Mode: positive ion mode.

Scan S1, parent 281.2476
55.0546 ... 0.71 [C4H7+]
57.0703 ... 0.50 [C4H9+]
67.0544 ... 0.54 [C5H7+]
69.0700 ... 1.00 [C5H9+]
81.0700 ... 0.91 [C6H9+]
83.0855 ... 0.73 [C6H11+ (C12H22O2 lost)]
91.0542 ... 0.33 [C7H7+ (C11H26O2 lost)]
93.0701 ... 0.38 [C7H9+ (C11H24O2 lost)]
95.0856 ... 0.92 [C7H11+ (C11H22O2 lost)]
97.1013 ... 0.69 [C7H13+ (C11H20O2 lost)]
107.0858 ... 0.32 [C8H11+ (C10H22O2 lost)]
109.1012 ... 0.64 [C8H13+ (C10H20O2 lost)]
111.1167 ... 0.35 [C8H15+ (C10H18O2 lost)]
119.0856 ... 0.38 [C9H11+ (C9H22O2 lost)]
123.1170 ... 0.31 [C9H15+ (C9H18O2 lost)]
133.1013 ... 0.33 [C10H13+ (C8H20O2 lost)]
245.2261 ... 0.55 [C18H29+ (2 H2O lost)]
263.2374 ... 0.52 [C18H31O+ (H2O lost)]
Best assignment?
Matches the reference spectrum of FA 18:2: C18H32O2, ion [M+H]+. Double-bond position and branching are not determined. Compound class: fatty acid. Observed at 1.7 min.

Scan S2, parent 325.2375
55.0546 ... 0.16 [C4H7+]
57.0702 ... 0.12 [C4H9+]
67.0543 ... 0.15 [C5H7+]
69.0700 ... 0.21 [C5H9+]
71.0855 ... 0.14 [C5H11+]
79.0544 ... 0.05 [C6H7+]
81.0700 ... 0.24 [C6H9+]
83.0855 ... 0.18 [C6H11+]
93.0698 ... 0.11 [C7H9+]
95.0855 ... 0.16 [C7H11+]
97.1013 ... 0.12 [C7H13+]
107.0855 ... 0.05 [C8H11+]
109.1012 ... 0.11 [C8H13+]
121.1013 ... 0.09 [C9H13+]
229.0194 ... 0.16
275.2725 ... 0.05
293.2111 ... 1.00 [C18H29O3+ (CH4O lost)]
307.2263 ... 0.11 [C19H31O3+ (H2O lost)]
What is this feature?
The ion is C19H33O4+. (p = 1.00). Observed at 1.7 min.

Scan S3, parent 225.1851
55.0546 ... 0.59 [C4H7+ (C10H18O2 lost)]
67.0543 ... 0.83 [C5H7+ (C9H18O2 lost)]
69.0700 ... 0.52 [C5H9+ (C9H16O2 lost)]
71.0492 ... 0.56 [C4H7O+ (C10H18O lost)]
79.0543 ... 0.44 [C6H7+ (C8H18O2 lost)]
81.0335 ... 0.60 [C5H5O+ (C9H20O lost)]
81.0699 ... 1.00 [C6H9+ (C8H16O2 lost)]
83.0854 ... 0.54 [C6H11+ (C8H14O2 lost)]
91.0543 ... 0.41 [C7H7+ (C7H18O2 lost)]
95.0492 ... 0.41 [C6H7O+ (C8H18O lost)]
95.0855 ... 0.99 [C7H11+ (C7H14O2 lost)]
105.0334 ... 0.42
105.0698 ... 0.40 [C8H9+ (C6H16O2 lost)]
109.1013 ... 0.55 [C8H13+ (C6H12O2 lost)]
116.9662 ... 0.41
187.0078 ... 0.63
196.9038 ... 0.56
213.0235 ... 0.68
Identity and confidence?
The ion is C14H25O2+. (p = 0.98). Observed at 2.0 min.

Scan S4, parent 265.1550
55.0546 ... 0.17 [C4H7+]
67.0545 ... 0.06
69.0700 ... 0.09
70.0652 ... 0.07
72.0808 ... 1.00 [C4H10N+ (C10H11NO3 lost)]
81.0700 ... 0.08
83.0855 ... 0.05
84.0810 ... 0.04
86.0966 ... 0.05
93.0699 ... 0.06 [C7H9+ (C7H12N2O3 lost)]
95.0855 ... 0.08
97.1013 ... 0.04
109.1014 ... 0.04
120.0808 ... 0.64 [C8H10N+ (C6H11NO3 lost)]
135.1168 ... 0.05
166.0864 ... 0.11 [C9H12NO2+ (C5H9NO lost)]
247.2424 ... 0.06
265.1563 ... 0.11 [C14H21N2O3+ (precursor)]
What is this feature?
C14H20N2O3, [M+H]+: Valylphenylalanine or an isomer (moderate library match). C(c1ccccc1)C(NC(=O)C(N)C(C)C)C(=O)O. (Organic acids and derivatives > Carboxylic acids and derivatives). Observed at 2.0 min.

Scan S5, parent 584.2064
70.0652 ... 0.56 [C4H8N+]
77.0056 ... 0.11 [C2H5OS+]
84.0445 ... 0.23 [C4H6NO+]
84.0808 ... 0.30 [C5H10N+]
86.0965 ... 0.09 [C5H12N+]
110.0713 ... 0.15 [C5H8N3+]
118.0322 ... 0.24 [C4H8NOS+]
129.1022 ... 0.14 [C6H13N2O+]
130.0322 ... 0.09 [C5H8NOS+]
131.0452 ... 0.12 [C4H7N2O3+]
147.0587 ... 0.54 [C5H11N2OS+]
149.0744 ... 0.25 [C5H13N2OS+]
177.0329 ... 0.27
185.0380 ... 0.15
231.0435 ... 0.37
325.0999 ... 1.00
436.1319 ... 0.09
454.1426 ... 0.30 [C15H28N5O7S2+ (C6H10O3 lost)]
Identity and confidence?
Likely formula C21H37N5O10S2 ([M+H]+, ion C21H38N5O10S2+). (p = 0.94). Observed at 2.1 min.
Ranked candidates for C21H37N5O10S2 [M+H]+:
  CC(C)(CO)C(O)C(=O)NCCC(=O)NCCSSCC(NC(=O)CCC(N)C(=O)O)C(=O)NCC(=O)O (in silico) (0.23)
  not listed (0.77)

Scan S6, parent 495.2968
56.0498 ... 0.08 [C3H6N+]
70.0652 ... 0.28 [C4H8N+]
72.0808 ... 0.11 [C4H10N+]
84.0807 ... 0.43 [C5H10N+]
86.0964 ... 0.11 [C5H12N+]
98.0964 ... 0.08 [C6H12N+]
100.0756 ... 0.26 [C5H10NO+]
112.1120 ... 0.33 [C7H14N+]
113.0709 ... 0.07 [C5H9N2O+]
129.1021 ... 0.08 [C6H13N2O+]
155.1178 ... 0.22 [C8H15N2O+]
213.0908 ... 0.09 [C14H13O2+]
225.0909 ... 0.28 [C15H13O2+]
253.0858 ... 0.11 [C16H13O3+]
271.0963 ... 0.08 [C16H15O4+]
421.2119 ... 0.08 [C25H29N2O4+ (C3H10N2 lost)]
466.2695 ... 0.09 [C27H36N3O4+ (CH3N lost)]
495.2967 ... 1.00 [C28H39N4O4+ (precursor)]
What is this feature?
Likely formula C28H38N4O4 ([M+H]+, ion C28H39N4O4+). Likely class: Macrolactams. (p = 0.96). Observed at 2.2 min.
Ranked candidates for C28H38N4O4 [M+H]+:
  O=C1CC2NCCCNCCCCN(CCCN1)C(=O)CCc1ccc(O)c(c1)Oc1ccc2cc1 (in silico) (0.17)
  O=C1CC2NCCCNCCCCN(CCCN1)C(=O)C(Cc1ccc(O)cc1)c1cc2ccc1O (in silico) (0.03)
  not listed (0.80)

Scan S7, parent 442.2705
70.0652 ... 0.25 [C4H8N+]
72.0808 ... 0.78 [C4H10N+]
84.0808 ... 0.13 [C5H10N+]
86.0964 ... 0.11 [C5H12N+]
100.0757 ... 0.06 [C5H10NO+]
107.0491 ... 0.81 [C7H7O+]
110.0713 ... 0.04 [C5H8N3+]
112.1120 ... 0.05 [C7H14N+]
129.1022 ... 0.06 [C6H13N2O+]
149.0596 ... 0.09 [C9H9O2+]
205.1335 ... 0.21 [C12H17N2O+]
206.1175 ... 1.00 [C12H16NO2+]
220.1332 ... 0.07 [C13H18NO2+]
276.2071 ... 0.07 [C16H26N3O+ (C9H10O3 lost)]
277.1911 ... 0.07 [C16H25N2O2+ (C9H11NO2 lost)]
294.2176 ... 0.04 [C16H28N3O2+ (C9H8O2 lost)]
425.2432 ... 0.06 [C25H33N2O4+ (NH3 lost)]
442.2697 ... 0.97 [C25H36N3O4+ (precursor)]
Which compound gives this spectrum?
Likely formula C25H35N3O4 ([M+H]+, ion C25H36N3O4+). Likely class: Phenols. (p = 0.98). Observed at 2.2 min.
Ranked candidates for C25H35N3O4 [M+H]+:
  NCCCCN(CCCNC(=O)CCc1ccc(O)cc1)C(=O)CCc1ccc(O)cc1 (in silico) (0.17)
  O=C(CCc1ccc(O)cc1)NCCCCNCCCNC(=O)CCc1ccc(O)cc1 (in silico) (0.03)
  not listed (0.80)

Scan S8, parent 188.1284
55.0546 ... 0.31 [C4H7+ (C5H11NO3 lost)]
67.0544 ... 0.11 [C5H7+ (C4H11NO3 lost)]
72.9372 ... 0.10
79.0543 ... 0.20 [C6H7+ (C3H11NO3 lost)]
83.0856 ... 0.24 [C6H11+ (C3H7NO3 lost)]
97.1012 ... 0.35 [C7H13+ (C2H5NO3 lost)]
107.0855 ... 0.38 [C8H11+ (CH7NO3 lost)]
116.9634 ... 0.11
118.0651 ... 0.13 [C8H8N+ (CH10O3 lost)]
124.1121 ... 0.17 [C8H14N+ (CH2O2 + H2O lost)]
125.0961 ... 0.38 [C8H13O+ (CH5NO2 lost)]
135.0804 ... 0.20 [C9H11O+ (2 H2O + NH3 lost)]
142.1226 ... 0.22 [C8H16NO+ (CH2O2 lost)]
146.0600 ... 0.22
152.1068 ... 0.19 [C9H14NO+ (2 H2O lost)]
153.0910 ... 0.18 [C9H13O2+ (H2O + NH3 lost)]
164.9845 ... 0.28
170.1176 ... 1.00 [C9H16NO2+ (H2O lost)]
Annotation?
Likely formula C9H17NO3 ([M+H]+, ion C9H18NO3+). Likely class: Fatty Acyls. (p = 0.94). Observed at 2.3 min.
Ranked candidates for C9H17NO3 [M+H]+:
  9-amino-9-oxononanoic acid, NC(=O)CCCCCCCC(=O)O (0.52)
  8-amino-7-oxononanoic acid, CC(N)C(=O)CCCCCC(=O)O (0.07)
  8-amino-2-methyl-8-oxooctanoic acid, CC(CCCCCC(N)=O)C(=O)O (0.05)
  not listed (0.36)

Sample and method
Organism or sample type: Mus musculus
MS platform: Q Exactive
Preparation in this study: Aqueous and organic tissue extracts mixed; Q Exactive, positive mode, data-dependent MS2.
Method: Q Exactive, positive mode, ddMS2
Material: oesophagus tissue
Extract: aqueous and organic extracts mixed
Project: Mice GIMap Oesophagus Positive
